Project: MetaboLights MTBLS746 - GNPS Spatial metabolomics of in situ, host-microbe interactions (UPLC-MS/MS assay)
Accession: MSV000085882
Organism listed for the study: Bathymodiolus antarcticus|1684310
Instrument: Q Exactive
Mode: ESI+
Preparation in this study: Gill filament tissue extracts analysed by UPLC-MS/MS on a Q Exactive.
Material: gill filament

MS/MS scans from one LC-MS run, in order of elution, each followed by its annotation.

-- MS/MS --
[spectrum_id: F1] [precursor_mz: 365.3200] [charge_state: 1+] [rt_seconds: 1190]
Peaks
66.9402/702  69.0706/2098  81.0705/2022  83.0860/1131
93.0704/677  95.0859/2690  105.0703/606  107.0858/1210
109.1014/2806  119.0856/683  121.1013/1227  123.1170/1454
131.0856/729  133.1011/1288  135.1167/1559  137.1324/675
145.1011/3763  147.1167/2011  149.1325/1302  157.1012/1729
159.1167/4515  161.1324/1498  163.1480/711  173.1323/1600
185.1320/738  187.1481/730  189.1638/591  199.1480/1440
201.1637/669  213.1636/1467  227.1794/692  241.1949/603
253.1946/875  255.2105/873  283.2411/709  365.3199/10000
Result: Composition C27H41+; not identified further.
Chance of each structure for C27H44O2 [M+H-2H2O]+: CC(C)=CCCC(C)C1CCC2C3C(O)C=C4CC(O)CCC4(C)C3CCC12C 9%; cholesta-5,7-dien-3beta,25-diol, CC(CCCC(C)(C)O)C1CCC2C3=CC=C4CC(O)CCC4(C)C3CCC21C 4%; something else 87%
Peak formulas, by exact mass: m/z 69.0706 C5H9+; m/z 81.0705 C6H9+; m/z 83.0860 C6H11+; m/z 93.0704 C7H9+; m/z 95.0859 C7H11+; m/z 105.0703 C8H9+; m/z 107.0858 C8H11+; m/z 109.1014 C8H13+; m/z 119.0856 C9H11+; m/z 123.1170 C9H15+; m/z 131.0856 C10H11+; m/z 133.1011 C10H13+; m/z 135.1167 C10H15+; m/z 137.1324 C10H17+; m/z 145.1011 C11H13+; m/z 147.1167 C11H15+; m/z 149.1325 C11H17+; m/z 157.1012 C12H13+; m/z 159.1167 C12H15+; m/z 161.1324 C12H17+; m/z 163.1480 C12H19+; m/z 173.1323 C13H17+; m/z 185.1320 C14H17+; m/z 187.1481 C14H19+; m/z 189.1638 C14H21+; m/z 199.1480 C15H19+; m/z 201.1637 C15H21+; m/z 213.1636 C16H21+; m/z 227.1794 C17H23+; m/z 241.1949 C18H25+; m/z 255.2105 C19H27+; m/z 365.3199 precursor

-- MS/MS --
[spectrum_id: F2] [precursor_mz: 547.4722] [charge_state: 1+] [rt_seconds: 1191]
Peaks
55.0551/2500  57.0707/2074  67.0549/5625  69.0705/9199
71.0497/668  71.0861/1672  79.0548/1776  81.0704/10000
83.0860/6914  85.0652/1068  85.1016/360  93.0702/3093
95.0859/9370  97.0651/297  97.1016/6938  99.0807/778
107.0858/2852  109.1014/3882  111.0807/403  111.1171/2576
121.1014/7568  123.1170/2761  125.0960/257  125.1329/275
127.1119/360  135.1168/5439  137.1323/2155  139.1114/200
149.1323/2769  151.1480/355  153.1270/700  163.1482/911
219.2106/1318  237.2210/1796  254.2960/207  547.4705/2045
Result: Composition C35H63O4+; not identified further.
Peak formulas, by exact mass: m/z 55.0551 C4H7+; m/z 57.0707 C4H9+; m/z 67.0549 C5H7+; m/z 69.0705 C5H9+; m/z 71.0497 C4H7O+; m/z 71.0861 C5H11+; m/z 79.0548 C6H7+; m/z 81.0704 C6H9+; m/z 83.0860 C6H11+; m/z 85.0652 C5H9O+; m/z 93.0702 C7H9+; m/z 95.0859 C7H11+; m/z 97.1016 C7H13+; m/z 99.0807 C6H11O+; m/z 107.0858 C8H11+; m/z 109.1014 C8H13+; m/z 111.0807 C7H11O+; m/z 111.1171 C8H15+; m/z 123.1170 C9H15+; m/z 135.1168 C10H15+; m/z 137.1323 C10H17+; m/z 149.1323 C11H17+; m/z 153.1270 C10H17O+; m/z 163.1482 C12H19+; m/z 219.2106 C16H27+; m/z 237.2210 C16H29O+; m/z 547.4705 precursor

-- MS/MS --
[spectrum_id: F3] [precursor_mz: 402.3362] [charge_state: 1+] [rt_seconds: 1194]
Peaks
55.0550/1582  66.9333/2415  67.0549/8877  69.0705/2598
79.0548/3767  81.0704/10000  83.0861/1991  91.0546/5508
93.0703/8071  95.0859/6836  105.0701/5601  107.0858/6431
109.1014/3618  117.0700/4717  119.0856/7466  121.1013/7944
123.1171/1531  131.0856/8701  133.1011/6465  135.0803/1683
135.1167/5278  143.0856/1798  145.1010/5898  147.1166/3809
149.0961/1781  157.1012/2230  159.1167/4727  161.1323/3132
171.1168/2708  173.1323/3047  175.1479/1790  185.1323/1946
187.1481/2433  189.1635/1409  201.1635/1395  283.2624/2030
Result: Composition C26H44NO2+; not identified further. Another ion of the same compound would help confirm this.
Peak formulas, by exact mass: m/z 55.0550 C4H7+; m/z 67.0549 C5H7+; m/z 69.0705 C5H9+; m/z 79.0548 C6H7+; m/z 81.0704 C6H9+; m/z 83.0861 C6H11+; m/z 91.0546 C7H7+; m/z 93.0703 C7H9+; m/z 95.0859 C7H11+; m/z 105.0701 C8H9+; m/z 107.0858 C8H11+; m/z 109.1014 C8H13+; m/z 117.0700 C9H9+; m/z 119.0856 C9H11+; m/z 123.1171 C9H15+; m/z 131.0856 C10H11+; m/z 133.1011 C10H13+; m/z 135.0803 C9H11O+; m/z 135.1167 C10H15+; m/z 143.0856 C11H11+; m/z 145.1010 C11H13+; m/z 147.1166 C11H15+; m/z 149.0961 C10H13O+; m/z 157.1012 C12H13+; m/z 159.1167 C12H15+; m/z 161.1323 C12H17+; m/z 171.1168 C13H15+; m/z 173.1323 C13H17+; m/z 175.1479 C13H19+; m/z 185.1323 C14H17+; m/z 187.1481 C14H19+; m/z 189.1635 C14H21+; m/z 201.1635 C15H21+

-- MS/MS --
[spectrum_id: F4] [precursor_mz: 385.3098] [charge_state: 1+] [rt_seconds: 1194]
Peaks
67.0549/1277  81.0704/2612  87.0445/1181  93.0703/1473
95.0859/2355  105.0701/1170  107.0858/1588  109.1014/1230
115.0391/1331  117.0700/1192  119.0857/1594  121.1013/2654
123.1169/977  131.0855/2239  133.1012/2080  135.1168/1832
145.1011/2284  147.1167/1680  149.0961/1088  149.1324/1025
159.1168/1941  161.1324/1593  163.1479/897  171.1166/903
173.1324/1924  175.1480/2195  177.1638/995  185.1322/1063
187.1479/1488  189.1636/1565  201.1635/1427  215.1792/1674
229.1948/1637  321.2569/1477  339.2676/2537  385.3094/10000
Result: Composition C26H41O2+; not identified further. Class: Steroids and steroid derivatives.
Peak formulas, by exact mass: m/z 67.0549 C5H7+; m/z 81.0704 C6H9+; m/z 87.0445 C4H7O2+; m/z 93.0703 C7H9+; m/z 95.0859 C7H11+; m/z 105.0701 C8H9+; m/z 107.0858 C8H11+; m/z 109.1014 C8H13+; m/z 117.0700 C9H9+; m/z 119.0857 C9H11+; m/z 123.1169 C9H15+; m/z 131.0855 C10H11+; m/z 133.1012 C10H13+; m/z 135.1168 C10H15+; m/z 145.1011 C11H13+; m/z 147.1167 C11H15+; m/z 149.0961 C10H13O+; m/z 149.1324 C11H17+; m/z 159.1168 C12H15+; m/z 161.1324 C12H17+; m/z 163.1479 C12H19+; m/z 171.1166 C13H15+; m/z 173.1324 C13H17+; m/z 175.1480 C13H19+; m/z 177.1638 C13H21+; m/z 185.1322 C14H17+; m/z 187.1479 C14H19+; m/z 189.1636 C14H21+; m/z 201.1635 C15H21+; m/z 215.1792 C16H23+; m/z 229.1948 C17H25+; m/z 385.3094 precursor

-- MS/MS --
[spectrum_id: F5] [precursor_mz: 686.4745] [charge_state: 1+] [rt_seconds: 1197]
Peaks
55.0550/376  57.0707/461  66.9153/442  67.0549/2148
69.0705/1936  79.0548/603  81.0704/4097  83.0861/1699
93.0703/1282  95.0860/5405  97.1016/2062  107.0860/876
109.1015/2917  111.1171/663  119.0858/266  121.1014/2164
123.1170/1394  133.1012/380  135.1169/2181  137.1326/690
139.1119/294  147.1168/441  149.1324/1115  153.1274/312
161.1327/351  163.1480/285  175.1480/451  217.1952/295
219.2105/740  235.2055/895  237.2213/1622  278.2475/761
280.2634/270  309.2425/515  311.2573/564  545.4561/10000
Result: [M+H]+ of PE 32:3, C37H68NO8P (rule-based lipid annotation). Only the total of carbons and double bonds is known.
Peak formulas, by exact mass: m/z 57.0707 C4H9+; m/z 67.0549 C5H7+; m/z 69.0705 C5H9+; m/z 79.0548 C6H7+; m/z 81.0704 C6H9+; m/z 83.0861 C6H11+; m/z 93.0703 C7H9+; m/z 95.0860 C7H11+; m/z 97.1016 C7H13+; m/z 107.0860 C8H11+; m/z 109.1015 C8H13+; m/z 111.1171 C8H15+; m/z 123.1170 C9H15+; m/z 135.1169 C10H15+; m/z 137.1326 C10H17+; m/z 147.1168 C11H15+; m/z 149.1324 C11H17+; m/z 175.1480 C13H19+; m/z 219.2105 C16H27+; m/z 235.2055 C16H27O+; m/z 237.2213 C16H29O+; m/z 309.2425 C19H33O3+; m/z 545.4561 C35H61O4+

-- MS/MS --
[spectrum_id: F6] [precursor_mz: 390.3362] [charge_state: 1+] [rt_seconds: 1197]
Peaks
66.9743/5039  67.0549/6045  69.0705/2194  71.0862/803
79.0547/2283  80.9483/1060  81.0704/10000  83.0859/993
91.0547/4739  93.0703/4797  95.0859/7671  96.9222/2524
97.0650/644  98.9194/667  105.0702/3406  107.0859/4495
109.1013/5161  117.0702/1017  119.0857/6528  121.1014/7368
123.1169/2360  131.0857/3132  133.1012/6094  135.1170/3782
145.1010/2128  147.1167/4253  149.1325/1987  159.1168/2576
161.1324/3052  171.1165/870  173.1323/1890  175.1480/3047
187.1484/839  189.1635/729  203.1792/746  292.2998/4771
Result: Level 3: related to the [M+H]+ ion of rosiptor, C=C1CCC2C(CN)C(C3(C)CCC(O)CC3CO)CCC12C, with +C5H8 (+68.0626 Da). That gives C25H43NO2 ([M+H]+). The formula is firmer than the structure.
Peak formulas, by exact mass: m/z 67.0549 C5H7+; m/z 69.0705 C5H9+; m/z 79.0547 C6H7+; m/z 81.0704 C6H9+; m/z 83.0859 C6H11+; m/z 91.0547 C7H7+; m/z 93.0703 C7H9+; m/z 95.0859 C7H11+; m/z 97.0650 C6H9O+; m/z 105.0702 C8H9+; m/z 107.0859 C8H11+; m/z 109.1013 C8H13+; m/z 117.0702 C9H9+; m/z 119.0857 C9H11+; m/z 123.1169 C9H15+; m/z 131.0857 C10H11+; m/z 133.1012 C10H13+; m/z 135.1170 C10H15+; m/z 145.1010 C11H13+; m/z 147.1167 C11H15+; m/z 149.1325 C11H17+; m/z 159.1168 C12H15+; m/z 161.1324 C12H17+; m/z 171.1165 C13H15+; m/z 173.1323 C13H17+; m/z 175.1480 C13H19+; m/z 187.1484 C14H19+; m/z 189.1635 C14H21+; m/z 203.1792 C15H23+

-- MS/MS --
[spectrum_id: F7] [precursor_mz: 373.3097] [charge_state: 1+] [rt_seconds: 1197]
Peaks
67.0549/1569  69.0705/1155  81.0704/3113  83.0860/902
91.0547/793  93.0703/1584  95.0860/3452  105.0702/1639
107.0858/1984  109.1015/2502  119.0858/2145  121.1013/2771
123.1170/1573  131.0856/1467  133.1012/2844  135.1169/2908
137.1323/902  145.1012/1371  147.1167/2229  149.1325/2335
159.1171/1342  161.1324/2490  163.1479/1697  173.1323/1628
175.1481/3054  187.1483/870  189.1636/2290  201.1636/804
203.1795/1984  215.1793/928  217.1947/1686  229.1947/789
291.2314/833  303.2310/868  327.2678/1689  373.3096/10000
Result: Composition C25H41O2+; not identified further.
Chance of each structure: COC(=O)CCC(C)C1CCC2C3CCC4CC(O)CCC4(C)C3CCC12C as [M+H-H2O]+ 38%; COC(=O)CCC(C)C1CCC2C3CCC4CCCCC4(C)C3=CCC12C as [M+H]+ 7%; COC(=O)CCC(C)C1CCC2C3CCC4CCC(O)CC4(C)C3CCC12C as [M+H-H2O]+ 3%; CC(CCC(=O)OCO)C1CCC2C3CCC4CCCCC4(C)C3CCC12C as [M+H-H2O]+ 3%; COC(=O)CCC(C)C1CCC2C3CCC4(O)CCCCC4(C)C3CCC12C as [M+H-H2O]+ 3%; something else 46%
Peak formulas, by exact mass: m/z 67.0549 C5H7+; m/z 69.0705 C5H9+; m/z 81.0704 C6H9+; m/z 83.0860 C6H11+; m/z 91.0547 C7H7+; m/z 93.0703 C7H9+; m/z 95.0860 C7H11+; m/z 105.0702 C8H9+; m/z 107.0858 C8H11+; m/z 109.1015 C8H13+; m/z 119.0858 C9H11+; m/z 123.1170 C9H15+; m/z 131.0856 C10H11+; m/z 133.1012 C10H13+; m/z 135.1169 C10H15+; m/z 137.1323 C10H17+; m/z 145.1012 C11H13+; m/z 147.1167 C11H15+; m/z 149.1325 C11H17+; m/z 159.1171 C12H15+; m/z 161.1324 C12H17+; m/z 163.1479 C12H19+; m/z 173.1323 C13H17+; m/z 175.1481 C13H19+; m/z 187.1483 C14H19+; m/z 189.1636 C14H21+; m/z 201.1636 C15H21+; m/z 203.1795 C15H23+; m/z 215.1793 C16H23+; m/z 217.1947 C16H25+; m/z 373.3096 precursor

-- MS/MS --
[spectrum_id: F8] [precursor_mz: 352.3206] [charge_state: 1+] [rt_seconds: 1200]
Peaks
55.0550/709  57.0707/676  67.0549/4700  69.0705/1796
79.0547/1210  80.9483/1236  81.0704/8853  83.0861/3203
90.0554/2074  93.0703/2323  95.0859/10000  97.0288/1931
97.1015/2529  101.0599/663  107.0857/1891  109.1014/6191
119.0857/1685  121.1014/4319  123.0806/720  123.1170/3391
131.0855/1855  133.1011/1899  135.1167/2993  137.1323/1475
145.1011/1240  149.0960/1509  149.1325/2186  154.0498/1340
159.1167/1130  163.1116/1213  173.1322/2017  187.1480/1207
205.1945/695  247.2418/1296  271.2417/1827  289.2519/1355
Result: Composition C22H42NO2+; not identified further. Class: Fatty Acyls.
Peak formulas, by exact mass: m/z 55.0550 C4H7+; m/z 57.0707 C4H9+; m/z 67.0549 C5H7+; m/z 69.0705 C5H9+; m/z 79.0547 C6H7+; m/z 81.0704 C6H9+; m/z 83.0861 C6H11+; m/z 93.0703 C7H9+; m/z 95.0859 C7H11+; m/z 97.0288 C5H5O2+; m/z 97.1015 C7H13+; m/z 101.0599 C5H9O2+; m/z 107.0857 C8H11+; m/z 109.1014 C8H13+; m/z 119.0857 C9H11+; m/z 123.0806 C8H11O+; m/z 123.1170 C9H15+; m/z 131.0855 C10H11+; m/z 133.1011 C10H13+; m/z 135.1167 C10H15+; m/z 137.1323 C10H17+; m/z 145.1011 C11H13+; m/z 149.0960 C10H13O+; m/z 149.1325 C11H17+; m/z 159.1167 C12H15+; m/z 163.1116 C11H15O+; m/z 173.1322 C13H17+; m/z 187.1480 C14H19+; m/z 247.2418 C18H31+

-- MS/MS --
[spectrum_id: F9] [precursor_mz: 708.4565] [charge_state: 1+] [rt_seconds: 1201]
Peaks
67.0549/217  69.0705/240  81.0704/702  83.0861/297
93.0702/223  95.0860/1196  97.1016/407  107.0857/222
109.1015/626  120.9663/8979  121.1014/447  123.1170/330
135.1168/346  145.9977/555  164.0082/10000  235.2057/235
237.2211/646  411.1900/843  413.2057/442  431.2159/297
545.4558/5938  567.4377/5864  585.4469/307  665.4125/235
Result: Ion C37H68NNaO8P+, likely [M+Na]+ of C37H68NO8P; structure open. Class: Glycerophospholipids.
Peak formulas, by exact mass: m/z 81.0704 C6H9+; m/z 95.0860 C7H11+; m/z 97.1016 C7H13+; m/z 109.1015 C8H13+; m/z 145.9977 C2H6NNaO3P+; m/z 164.0082 C2H8NNaO4P+; m/z 237.2211 C16H29O+; m/z 545.4558 C33H62NaO4+

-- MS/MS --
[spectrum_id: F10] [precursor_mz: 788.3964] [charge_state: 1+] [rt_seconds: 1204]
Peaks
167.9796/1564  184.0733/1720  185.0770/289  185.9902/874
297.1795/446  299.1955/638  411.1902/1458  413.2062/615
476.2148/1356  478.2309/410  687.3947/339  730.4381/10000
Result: Not annotated.

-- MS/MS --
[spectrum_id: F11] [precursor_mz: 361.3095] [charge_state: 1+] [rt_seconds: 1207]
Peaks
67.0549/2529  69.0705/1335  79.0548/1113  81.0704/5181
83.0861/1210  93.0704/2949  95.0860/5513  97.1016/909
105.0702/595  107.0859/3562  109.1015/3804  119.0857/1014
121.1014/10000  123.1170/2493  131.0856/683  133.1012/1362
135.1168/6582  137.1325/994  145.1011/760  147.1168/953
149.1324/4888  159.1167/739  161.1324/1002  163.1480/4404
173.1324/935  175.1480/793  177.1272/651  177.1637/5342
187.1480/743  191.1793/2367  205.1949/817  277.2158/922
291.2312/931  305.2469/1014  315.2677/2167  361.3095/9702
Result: Composition C24H41O2+; not identified further.
Peak formulas, by exact mass: m/z 67.0549 C5H7+; m/z 69.0705 C5H9+; m/z 79.0548 C6H7+; m/z 81.0704 C6H9+; m/z 83.0861 C6H11+; m/z 93.0704 C7H9+; m/z 95.0860 C7H11+; m/z 97.1016 C7H13+; m/z 105.0702 C8H9+; m/z 107.0859 C8H11+; m/z 109.1015 C8H13+; m/z 119.0857 C9H11+; m/z 123.1170 C9H15+; m/z 131.0856 C10H11+; m/z 133.1012 C10H13+; m/z 135.1168 C10H15+; m/z 137.1325 C10H17+; m/z 145.1011 C11H13+; m/z 147.1168 C11H15+; m/z 149.1324 C11H17+; m/z 159.1167 C12H15+; m/z 161.1324 C12H17+; m/z 163.1480 C12H19+; m/z 173.1324 C13H17+; m/z 175.1480 C13H19+; m/z 177.1272 C12H17O+; m/z 177.1637 C13H21+; m/z 187.1480 C14H19+; m/z 191.1793 C14H23+; m/z 205.1949 C15H25+; m/z 361.3095 precursor

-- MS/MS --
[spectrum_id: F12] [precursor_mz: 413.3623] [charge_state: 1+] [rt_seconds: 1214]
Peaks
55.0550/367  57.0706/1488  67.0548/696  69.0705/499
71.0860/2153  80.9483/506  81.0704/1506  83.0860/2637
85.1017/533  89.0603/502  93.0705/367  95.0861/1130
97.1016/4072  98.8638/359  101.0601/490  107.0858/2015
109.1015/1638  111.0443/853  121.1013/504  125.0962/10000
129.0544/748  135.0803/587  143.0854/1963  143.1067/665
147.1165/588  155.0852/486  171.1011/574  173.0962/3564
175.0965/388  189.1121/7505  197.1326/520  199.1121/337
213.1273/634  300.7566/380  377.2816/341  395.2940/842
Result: Ion C25H49O4+, likely [M+H]+ of C25H48O4; structure open.
Chance of each structure for C25H48O4 [M+H]+: CCCCCCCCCCCCCCCCOC(=O)CCCCCCCC(=O)O (in silico) 6%; 9-(14-methylpentadecoxy)-9-oxononanoic acid, CC(C)CCCCCCCCCCCCCOC(=O)CCCCCCCC(=O)O 5%; dioctyl nonanedioate, CCCCCCCCOC(=O)CCCCCCCC(=O)OCCCCCCCC 4%; 9-(2-hexyldecoxy)-9-oxononanoic acid, CCCCCCCCC(CCCCCC)COC(=O)CCCCCCCC(=O)O 4%; Bis(2-ethylhexyl) nonanedioate, CCCCC(CC)COC(=O)CCCCCCCC(=O)OCC(CC)CCCC 3%; something else 78%
Peak formulas, by exact mass: m/z 57.0706 C4H9+; m/z 67.0548 C5H7+; m/z 69.0705 C5H9+; m/z 71.0860 C5H11+; m/z 81.0704 C6H9+; m/z 83.0860 C6H11+; m/z 85.1017 C6H13+; m/z 95.0861 C7H11+; m/z 97.1016 C7H13+; m/z 101.0601 C5H9O2+; m/z 107.0858 C8H11+; m/z 109.1015 C8H13+; m/z 111.0443 C6H7O2+; m/z 125.0962 C8H13O+; m/z 129.0544 C6H9O3+; m/z 135.0803 C9H11O+; m/z 143.0854 C11H11+; m/z 143.1067 C8H15O2+; m/z 147.1165 C11H15+; m/z 171.1011 C9H15O3+; m/z 189.1121 C9H17O4+

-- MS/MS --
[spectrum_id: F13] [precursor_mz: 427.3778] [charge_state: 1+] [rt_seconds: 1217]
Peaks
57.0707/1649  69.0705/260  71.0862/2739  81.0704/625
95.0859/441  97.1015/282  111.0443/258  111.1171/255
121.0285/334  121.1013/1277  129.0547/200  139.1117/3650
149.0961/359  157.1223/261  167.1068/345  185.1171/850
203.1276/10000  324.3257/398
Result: Ion C26H51O4+, likely [M+H]+ of C26H50O4; structure open.
Chance of each structure for C26H50O4 [M+H]+: bis (2ethylhexyl) sebacate, CCCCC(CC)COC(=O)CCCCCCCCC(=O)OCC(CC)CCCC 11%; Dioctyl sebacate, CCCCCCCCOC(=O)CCCCCCCCC(=O)OCCCCCCCC 8%; something else 81%
Peak formulas, by exact mass: m/z 57.0707 C4H9+; m/z 71.0862 C5H11+; m/z 81.0704 C6H9+; m/z 95.0859 C7H11+; m/z 139.1117 C9H15O+; m/z 185.1171 C10H17O3+; m/z 203.1276 C10H19O4+

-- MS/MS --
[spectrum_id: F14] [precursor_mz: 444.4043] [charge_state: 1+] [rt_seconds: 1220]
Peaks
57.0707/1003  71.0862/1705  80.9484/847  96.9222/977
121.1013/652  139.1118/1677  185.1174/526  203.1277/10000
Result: Ion C26H54NO4+, likely [M+NH4]+ of C26H50O4; structure open.
Chance of each structure for C26H50O4 [M+NH4]+: Dioctyl sebacate, CCCCCCCCOC(=O)CCCCCCCCC(=O)OCCCCCCCC 13%; bis(2,2,4-trimethylpentyl) decanedioate, CC(C)CC(C)(C)COC(=O)CCCCCCCCC(=O)OCC(C)(C)CC(C)C 7%; bis(6-methylheptyl) decanedioate, CC(C)CCCCCOC(=O)CCCCCCCCC(=O)OCCCCCC(C)C 6%; bis (2ethylhexyl) sebacate, CCCCC(CC)COC(=O)CCCCCCCCC(=O)OCC(CC)CCCC 6%; bis(2-propylpentyl) decanedioate, CCCC(CCC)COC(=O)CCCCCCCCC(=O)OCC(CCC)CCC 3%; something else 65%
Peak formulas, by exact mass: m/z 57.0707 C4H9+; m/z 71.0862 C5H11+; m/z 139.1118 C9H15O+; m/z 185.1174 C10H17O3+; m/z 203.1277 C10H19O4+

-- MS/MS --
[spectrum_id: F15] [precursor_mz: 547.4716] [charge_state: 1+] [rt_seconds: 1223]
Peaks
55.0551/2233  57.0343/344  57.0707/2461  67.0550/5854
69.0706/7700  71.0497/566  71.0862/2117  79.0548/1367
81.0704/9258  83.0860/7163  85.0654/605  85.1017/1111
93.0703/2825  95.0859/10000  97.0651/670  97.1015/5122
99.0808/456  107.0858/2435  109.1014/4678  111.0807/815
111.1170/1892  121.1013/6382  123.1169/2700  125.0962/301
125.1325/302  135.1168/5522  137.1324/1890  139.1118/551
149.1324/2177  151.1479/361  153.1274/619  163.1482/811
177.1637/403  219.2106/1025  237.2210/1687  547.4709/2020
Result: Ion C35H63O4+, likely [M+H-H2O]+ of C35H64O5; structure open.
Peak formulas, by exact mass: m/z 55.0551 C4H7+; m/z 57.0707 C4H9+; m/z 67.0550 C5H7+; m/z 69.0706 C5H9+; m/z 71.0497 C4H7O+; m/z 71.0862 C5H11+; m/z 79.0548 C6H7+; m/z 81.0704 C6H9+; m/z 83.0860 C6H11+; m/z 85.0654 C5H9O+; m/z 85.1017 C6H13+; m/z 93.0703 C7H9+; m/z 95.0859 C7H11+; m/z 97.0651 C6H9O+; m/z 97.1015 C7H13+; m/z 99.0808 C6H11O+; m/z 107.0858 C8H11+; m/z 109.1014 C8H13+; m/z 111.0807 C7H11O+; m/z 111.1170 C8H15+; m/z 123.1169 C9H15+; m/z 135.1168 C10H15+; m/z 137.1324 C10H17+; m/z 139.1118 C9H15O+; m/z 149.1324 C11H17+; m/z 153.1274 C10H17O+; m/z 163.1482 C12H19+; m/z 177.1637 C13H21+; m/z 219.2106 C16H27+; m/z 237.2210 C16H29O+; m/z 547.4709 precursor

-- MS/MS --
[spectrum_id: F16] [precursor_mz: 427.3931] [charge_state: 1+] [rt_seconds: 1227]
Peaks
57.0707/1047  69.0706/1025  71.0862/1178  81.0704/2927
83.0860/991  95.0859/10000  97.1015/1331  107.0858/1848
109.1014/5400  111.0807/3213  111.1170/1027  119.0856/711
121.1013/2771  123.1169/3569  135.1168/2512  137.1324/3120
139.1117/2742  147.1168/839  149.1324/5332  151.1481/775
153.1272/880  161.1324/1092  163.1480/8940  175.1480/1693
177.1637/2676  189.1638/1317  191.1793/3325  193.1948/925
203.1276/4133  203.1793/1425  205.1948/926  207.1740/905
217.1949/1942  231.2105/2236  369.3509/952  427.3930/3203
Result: Composition C30H51O+; not identified further.
Peak formulas, by exact mass: m/z 57.0707 C4H9+; m/z 69.0706 C5H9+; m/z 71.0862 C5H11+; m/z 81.0704 C6H9+; m/z 83.0860 C6H11+; m/z 95.0859 C7H11+; m/z 97.1015 C7H13+; m/z 107.0858 C8H11+; m/z 109.1014 C8H13+; m/z 111.0807 C7H11O+; m/z 111.1170 C8H15+; m/z 119.0856 C9H11+; m/z 123.1169 C9H15+; m/z 135.1168 C10H15+; m/z 137.1324 C10H17+; m/z 139.1117 C9H15O+; m/z 147.1168 C11H15+; m/z 149.1324 C11H17+; m/z 151.1481 C11H19+; m/z 153.1272 C10H17O+; m/z 161.1324 C12H17+; m/z 163.1480 C12H19+; m/z 175.1480 C13H19+; m/z 177.1637 C13H21+; m/z 189.1638 C14H21+; m/z 191.1793 C14H23+; m/z 193.1948 C14H25+; m/z 203.1793 C15H23+; m/z 205.1948 C15H25+; m/z 207.1740 C14H23O+; m/z 217.1949 C16H25+; m/z 231.2105 C17H27+; m/z 427.3930 precursor

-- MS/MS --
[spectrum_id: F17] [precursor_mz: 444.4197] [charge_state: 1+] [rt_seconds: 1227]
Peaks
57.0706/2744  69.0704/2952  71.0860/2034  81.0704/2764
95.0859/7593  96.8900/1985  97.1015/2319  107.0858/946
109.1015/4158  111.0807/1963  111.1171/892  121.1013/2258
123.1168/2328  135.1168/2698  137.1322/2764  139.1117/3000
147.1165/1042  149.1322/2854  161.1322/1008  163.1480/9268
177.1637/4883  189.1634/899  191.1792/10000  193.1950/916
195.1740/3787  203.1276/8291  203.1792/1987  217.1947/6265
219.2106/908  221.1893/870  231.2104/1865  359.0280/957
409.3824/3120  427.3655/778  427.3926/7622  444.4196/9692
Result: Composition C30H54NO+; not identified further.
Chance of each structure: Friedelin, CC1C(=O)CCC2C1(C)CCC1C2(C)CCC2(C)C3CC(C)(C)CCC3(C)CCC12C as [M+NH4]+ 41%; CC(C)=CCCC(C)(O)C1CCC2(C)C1CCC1C3(C)CCC(N)C(C)(C)C3CCC12C as [M+H]+ 3%; something else 56%
Peak formulas, by exact mass: m/z 57.0706 C4H9+; m/z 69.0704 C5H9+; m/z 71.0860 C5H11+; m/z 81.0704 C6H9+; m/z 95.0859 C7H11+; m/z 97.1015 C7H13+; m/z 107.0858 C8H11+; m/z 109.1015 C8H13+; m/z 111.0807 C7H11O+; m/z 111.1171 C8H15+; m/z 123.1168 C9H15+; m/z 135.1168 C10H15+; m/z 137.1322 C10H17+; m/z 139.1117 C9H15O+; m/z 147.1165 C11H15+; m/z 149.1322 C11H17+; m/z 161.1322 C12H17+; m/z 163.1480 C12H19+; m/z 177.1637 C13H21+; m/z 189.1634 C14H21+; m/z 191.1792 C14H23+; m/z 193.1950 C14H25+; m/z 195.1740 C13H23O+; m/z 203.1792 C15H23+; m/z 217.1947 C16H25+; m/z 219.2106 C16H27+; m/z 231.2104 C17H27+; m/z 444.4196 precursor

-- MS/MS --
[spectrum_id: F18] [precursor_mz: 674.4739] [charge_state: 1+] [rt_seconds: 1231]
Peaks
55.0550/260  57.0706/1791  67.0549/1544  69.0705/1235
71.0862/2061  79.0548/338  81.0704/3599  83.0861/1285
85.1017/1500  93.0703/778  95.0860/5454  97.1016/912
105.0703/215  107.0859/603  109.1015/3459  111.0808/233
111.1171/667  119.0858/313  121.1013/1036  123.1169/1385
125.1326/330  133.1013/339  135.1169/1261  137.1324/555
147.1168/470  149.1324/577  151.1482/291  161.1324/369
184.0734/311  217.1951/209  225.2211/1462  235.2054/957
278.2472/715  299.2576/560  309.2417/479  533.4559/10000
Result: phosphatidylethanolamine; PE 31:2; C36H68NO8P; [M+H]+.
Peak formulas, by exact mass: m/z 57.0706 C4H9+; m/z 67.0549 C5H7+; m/z 69.0705 C5H9+; m/z 71.0862 C5H11+; m/z 81.0704 C6H9+; m/z 83.0861 C6H11+; m/z 85.1017 C6H13+; m/z 93.0703 C7H9+; m/z 95.0860 C7H11+; m/z 97.1016 C7H13+; m/z 107.0859 C8H11+; m/z 109.1015 C8H13+; m/z 111.1171 C8H15+; m/z 123.1169 C9H15+; m/z 135.1169 C10H15+; m/z 137.1324 C10H17+; m/z 147.1168 C11H15+; m/z 149.1324 C11H17+; m/z 225.2211 C15H29O+; m/z 235.2054 C16H27O+
